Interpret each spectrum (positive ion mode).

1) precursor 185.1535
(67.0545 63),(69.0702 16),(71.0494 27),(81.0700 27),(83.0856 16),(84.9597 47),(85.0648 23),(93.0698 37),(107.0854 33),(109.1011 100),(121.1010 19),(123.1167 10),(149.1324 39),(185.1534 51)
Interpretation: Composition C11H21O2+; not identified further. Eluted at 261 s.
Possible structures (probability): undecane-2,10-dione, CC(=O)CCCCCCCC(C)=O as [M+H]+ 11%; 4,6-dihydroxy-9-methyldecan-2-one, CC(=O)CC(O)CC(O)CCC(C)C as [M+H-H2O]+ 4%; not listed 85%

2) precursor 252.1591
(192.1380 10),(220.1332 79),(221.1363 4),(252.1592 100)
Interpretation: Ion C14H22NO3+, likely [M+H]+ of C14H21NO3; structure open. Eluted at 195 s.
Possible structures for C14H21NO3 [M+H]+ (probability): COC(=O)CCCCCCCc1ccc(O)cn1 (in silico) 10%; not listed 90%

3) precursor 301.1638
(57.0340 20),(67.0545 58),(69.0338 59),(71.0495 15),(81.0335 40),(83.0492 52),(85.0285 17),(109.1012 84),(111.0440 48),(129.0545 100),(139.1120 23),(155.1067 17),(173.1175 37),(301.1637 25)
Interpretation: Composition C15H25O6+; not identified further. Eluted at 189 s.

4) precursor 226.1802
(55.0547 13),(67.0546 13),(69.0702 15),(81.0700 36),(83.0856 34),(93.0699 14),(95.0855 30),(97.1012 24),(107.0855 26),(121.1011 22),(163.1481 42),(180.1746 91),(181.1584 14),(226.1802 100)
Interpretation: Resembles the [M+H-H2O]+ spectrum of FA 13:1;O2 (m/z 227.1642); the precursor differs by +HN -O. Ion formula C13H24NO2+. Probably O replaced by NH (such as acid to amide); the site is not known. The scaffold is a hypothesis. Eluted at 258 s.

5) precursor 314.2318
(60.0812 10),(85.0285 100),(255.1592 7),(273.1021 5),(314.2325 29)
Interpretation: [M+H]+ of CAR 10:1, C17H31NO4 (rule-based lipid annotation). Eluted at 262 s.

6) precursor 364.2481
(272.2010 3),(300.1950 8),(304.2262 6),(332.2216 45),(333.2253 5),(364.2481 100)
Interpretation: Ion C21H34NO4+, likely [M+H]+ of C21H33NO4; structure open. Eluted at 264 s.

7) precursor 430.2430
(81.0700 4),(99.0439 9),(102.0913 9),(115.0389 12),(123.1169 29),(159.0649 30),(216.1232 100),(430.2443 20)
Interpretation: Composition C21H36NO8+; not identified further. Likely class: Carboxylic acids and derivatives. Eluted at 187 s.

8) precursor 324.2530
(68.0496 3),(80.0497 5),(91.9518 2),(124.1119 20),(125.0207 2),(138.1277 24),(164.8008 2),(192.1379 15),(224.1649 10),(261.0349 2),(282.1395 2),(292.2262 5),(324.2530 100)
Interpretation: Composition C19H34NO3+; not identified further. Eluted at 252 s.
Possible structures for C19H33NO3 [M+H]+ (probability): CCCC1OC(=O)C=C(N2CCCC2C(CC)(CC)OC)C1C 9%; CCC(O)C(C)=CCC(C)C=C1CN2CCCC2C(C)(O)C1O 8%; CCC(CC)(OC)C1CCCN1C1=CC(=O)OC(C(C)C)C1C 7%; not listed 76%

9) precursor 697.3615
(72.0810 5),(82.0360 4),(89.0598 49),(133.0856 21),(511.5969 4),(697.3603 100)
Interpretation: Ion C30H58NaO16+, likely [M+Na]+ of C30H58O16; structure open. Another ion of the same compound would help confirm this. Eluted at 185 s.

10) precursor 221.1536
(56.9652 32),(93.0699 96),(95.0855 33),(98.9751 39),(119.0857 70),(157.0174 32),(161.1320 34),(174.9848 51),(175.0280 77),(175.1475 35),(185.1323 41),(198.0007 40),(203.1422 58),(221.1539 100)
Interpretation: Composition C14H21O2+; not identified further. Eluted at 246 s.

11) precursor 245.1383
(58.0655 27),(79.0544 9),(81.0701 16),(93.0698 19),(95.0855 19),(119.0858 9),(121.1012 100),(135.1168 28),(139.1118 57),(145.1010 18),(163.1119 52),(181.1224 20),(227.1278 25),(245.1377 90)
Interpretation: Composition C12H21O5+; not identified further. Eluted at 252 s.

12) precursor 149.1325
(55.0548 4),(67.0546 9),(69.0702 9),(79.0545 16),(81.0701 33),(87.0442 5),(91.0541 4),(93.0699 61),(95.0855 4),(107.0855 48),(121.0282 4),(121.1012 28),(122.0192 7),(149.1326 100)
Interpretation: Composition C11H17+; not identified further. Eluted at 253 s.

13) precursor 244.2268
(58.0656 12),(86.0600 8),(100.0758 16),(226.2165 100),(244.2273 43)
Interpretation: Ion C14H30NO2+, likely [M+H]+ of C14H29NO2; structure open. Eluted at 265 s.

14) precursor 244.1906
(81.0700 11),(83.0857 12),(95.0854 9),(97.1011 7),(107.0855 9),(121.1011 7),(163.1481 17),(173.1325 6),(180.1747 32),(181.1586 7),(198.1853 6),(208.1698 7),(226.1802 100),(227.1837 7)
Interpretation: Ion C13H26NO3+, likely [M+H]+ of C13H25NO3; structure open. Eluted at 258 s.
Possible structures for C13H25NO3 [M+H]+ (probability): 13-amino-13-oxotridecanoic acid, NC(=O)CCCCCCCCCCCC(=O)O (in silico) 21%; not listed 79%

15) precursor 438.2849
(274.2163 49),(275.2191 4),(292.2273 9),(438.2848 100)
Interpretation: Ion formula probably C24H40NO6+. Eluted at 235 s.

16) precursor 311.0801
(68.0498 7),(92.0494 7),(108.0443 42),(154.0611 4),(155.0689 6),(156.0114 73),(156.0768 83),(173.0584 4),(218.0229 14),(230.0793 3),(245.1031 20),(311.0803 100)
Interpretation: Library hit: Sulfadimethoxine; C12H14N4O4S; [M+H]+; COc1cc(NS(=O)(=O)c2ccc(N)cc2)nc(OC)n1. Ambiguous: Sulfadoxine (COc1ncnc(NS(=O)(=O)c2ccc(N)cc2)c1OC) fits too. Belongs to Benzenoids > Benzene and substituted derivatives. Eluted at 218 s.

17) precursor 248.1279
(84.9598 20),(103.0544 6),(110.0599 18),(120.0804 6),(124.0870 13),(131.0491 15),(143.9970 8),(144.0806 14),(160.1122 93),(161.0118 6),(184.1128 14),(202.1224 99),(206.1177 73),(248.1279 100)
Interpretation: Ion C14H18NO3+, likely [M+H]+ of C14H17NO3; structure open. Likely class: Carboxylic acids and derivatives. Eluted at 241 s.
Possible structures for C14H17NO3 [M+H]+ (probability): 2-(4-oxopent-2-en-2-ylamino)-3-phenylpropanoic acid, CC(=O)C=C(C)NC(Cc1ccccc1)C(=O)O 44%; not listed 56%

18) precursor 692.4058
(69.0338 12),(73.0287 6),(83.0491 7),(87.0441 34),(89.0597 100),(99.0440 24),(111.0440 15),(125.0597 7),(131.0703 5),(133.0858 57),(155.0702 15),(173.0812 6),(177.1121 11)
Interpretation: Ion C30H62NO16+, likely [M+NH4]+ of C30H58O16; structure open. Eluted at 186 s.

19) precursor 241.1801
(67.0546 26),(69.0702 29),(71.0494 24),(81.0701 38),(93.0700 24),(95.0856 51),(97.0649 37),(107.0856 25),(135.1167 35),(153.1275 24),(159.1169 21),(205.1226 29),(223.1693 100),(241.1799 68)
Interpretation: Composition C14H25O3+; not identified further. Eluted at 254 s.

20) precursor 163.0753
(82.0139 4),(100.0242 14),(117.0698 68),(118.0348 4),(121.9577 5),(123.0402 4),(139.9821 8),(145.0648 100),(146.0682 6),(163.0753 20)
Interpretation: Composition C10H11O2+; not identified further. May be an in-source fragment. Eluted at 242 s.

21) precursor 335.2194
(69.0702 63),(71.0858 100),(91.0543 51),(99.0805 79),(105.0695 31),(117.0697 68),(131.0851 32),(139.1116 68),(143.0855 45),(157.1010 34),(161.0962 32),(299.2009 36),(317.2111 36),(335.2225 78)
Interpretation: Composition C20H31O4+; not identified further. Eluted at 255 s.
Possible structures for C20H32O5 [M+H-H2O]+ (probability): 15-keto-PGF2alpha (LMFA03010026), CCCCCC(=O)C=CC1C(O)CC(O)C1CC=CCCCC(=O)O 21%; not listed 79%

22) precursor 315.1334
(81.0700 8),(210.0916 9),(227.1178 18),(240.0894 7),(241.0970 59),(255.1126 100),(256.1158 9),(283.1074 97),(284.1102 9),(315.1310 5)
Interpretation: Composition C17H19N2O4+; not identified further. Eluted at 251 s.

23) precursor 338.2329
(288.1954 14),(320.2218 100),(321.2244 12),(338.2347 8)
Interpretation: Ion C19H32NO4+, likely [M+H]+ of C19H31NO4; structure open. Eluted at 253 s.
Possible structures for C19H31NO4 [M+H]+ (probability): CCCCCC(O)C=Cc1ocnc1CCCCCCC(=O)OC 48%; COC1CCC2CC3N(C)CCC4(C(C)C(=O)CCC34O)C2C1O 3%; not listed 49%

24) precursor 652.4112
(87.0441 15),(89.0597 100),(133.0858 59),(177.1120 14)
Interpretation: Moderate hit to HO-PEG14-OH, OCCOCCOCCOCCOCCOCCOCCOCCOCCOCCOCCOCCOCCOCCO; C28H58O15 as [M+NH4]+. The formula is firmer than the structure. Eluted at 187 s.

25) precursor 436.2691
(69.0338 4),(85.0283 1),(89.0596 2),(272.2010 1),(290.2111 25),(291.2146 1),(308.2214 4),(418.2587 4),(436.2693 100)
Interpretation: Composition C24H38NO6+; not identified further. Eluted at 243 s.

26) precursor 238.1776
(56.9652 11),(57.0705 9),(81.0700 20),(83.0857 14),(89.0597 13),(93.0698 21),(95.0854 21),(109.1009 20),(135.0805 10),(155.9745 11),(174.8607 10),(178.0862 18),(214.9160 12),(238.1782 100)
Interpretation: Composition C12H25NNaO2+; not identified further. Another ion of the same compound would help confirm this. Eluted at 242 s.

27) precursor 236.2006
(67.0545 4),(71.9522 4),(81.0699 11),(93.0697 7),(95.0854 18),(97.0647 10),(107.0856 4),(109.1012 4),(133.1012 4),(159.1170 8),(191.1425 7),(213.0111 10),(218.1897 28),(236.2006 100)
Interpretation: Composition C15H26NO+; not identified further. Eluted at 263 s.

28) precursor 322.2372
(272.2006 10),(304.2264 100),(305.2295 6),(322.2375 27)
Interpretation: Ion C19H32NO3+, likely [M+H]+ of C19H31NO3; structure open. Eluted at 263 s.

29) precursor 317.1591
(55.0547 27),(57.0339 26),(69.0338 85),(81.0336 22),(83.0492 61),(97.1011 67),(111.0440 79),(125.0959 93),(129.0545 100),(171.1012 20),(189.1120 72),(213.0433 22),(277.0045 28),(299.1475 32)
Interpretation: Composition C15H25O7+; not identified further. Eluted at 184 s.

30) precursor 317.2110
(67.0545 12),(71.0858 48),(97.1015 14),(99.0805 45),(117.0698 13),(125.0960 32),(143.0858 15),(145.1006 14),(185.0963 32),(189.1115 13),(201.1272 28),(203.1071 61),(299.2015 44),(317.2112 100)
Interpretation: Ion formula probably C20H29O3+. May be an in-source fragment. Eluted at 256 s.

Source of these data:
Organism: Mus musculus
Mass spectrometer: Q Exactive
Study design: Mouse serum metabolomics comparing sleep-deprived mice with controls. Serum was collected at necropsy and analysed by untargeted LC-MS/MS in positive mode.
This injection: method: C18 reverse phase, positive mode, Q Exactive; extract: methanol-water (4:1); treatment: sleep deprivation; strain: C57BL/6N; material: serum
Study: ONR Primary - plasma
